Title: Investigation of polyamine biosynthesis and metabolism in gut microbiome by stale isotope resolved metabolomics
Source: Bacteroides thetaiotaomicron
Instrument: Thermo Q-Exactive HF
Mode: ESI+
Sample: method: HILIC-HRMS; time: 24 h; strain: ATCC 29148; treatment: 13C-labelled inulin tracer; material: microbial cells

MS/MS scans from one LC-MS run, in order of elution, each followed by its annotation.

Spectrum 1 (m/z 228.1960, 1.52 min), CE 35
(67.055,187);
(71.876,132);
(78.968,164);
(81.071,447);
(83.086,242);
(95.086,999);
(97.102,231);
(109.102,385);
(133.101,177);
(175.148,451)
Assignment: The ion is C13H26NO2+.
Peak assignments: 67.055 C5H7+ (C8H19NO2 lost) | 81.071 C6H9+ (C7H17NO2 lost) | 83.086 C6H11+ (C7H15NO2 lost) | 95.086 C7H11+ (C6H15NO2 lost) | 97.102 C7H13+ (C6H13NO2 lost) | 109.102 C8H13+ (C5H13NO2 lost) | 133.101 C10H13+ (C3H13NO2 lost) | 175.148 C13H19+ (2 H2O + NH3 lost)

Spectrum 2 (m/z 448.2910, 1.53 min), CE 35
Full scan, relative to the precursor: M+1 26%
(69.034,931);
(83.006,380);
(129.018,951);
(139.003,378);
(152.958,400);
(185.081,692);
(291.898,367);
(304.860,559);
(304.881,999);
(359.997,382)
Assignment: No annotation.

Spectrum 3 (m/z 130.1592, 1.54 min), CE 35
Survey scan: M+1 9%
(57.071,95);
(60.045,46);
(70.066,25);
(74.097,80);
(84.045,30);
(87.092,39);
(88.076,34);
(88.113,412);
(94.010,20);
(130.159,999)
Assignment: The ion is C8H20N+.
Peak assignments: 57.071 C4H9+ (C4H11N lost) | 74.097 C4H12N+ (C4H8 lost) | 88.113 C5H14N+ (C3H6 lost) | 130.159 precursor

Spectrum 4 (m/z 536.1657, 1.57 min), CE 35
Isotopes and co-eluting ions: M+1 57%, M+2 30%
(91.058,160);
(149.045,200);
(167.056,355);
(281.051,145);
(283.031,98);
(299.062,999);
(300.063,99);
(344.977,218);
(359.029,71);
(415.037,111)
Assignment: No confident match or formula.

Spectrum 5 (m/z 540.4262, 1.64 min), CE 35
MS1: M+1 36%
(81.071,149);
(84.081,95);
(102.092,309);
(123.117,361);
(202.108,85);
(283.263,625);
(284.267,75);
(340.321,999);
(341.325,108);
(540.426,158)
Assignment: The ion is C31H58NO6+.
Peak assignments: 81.071 C6H9+ | 84.081 C5H10N+ | 102.092 C5H12NO+ | 123.117 C9H15+ | 202.108 C9H16NO4+ | 283.263 C18H35O2+ | 340.321 C21H42NO2+ | 540.426 precursor
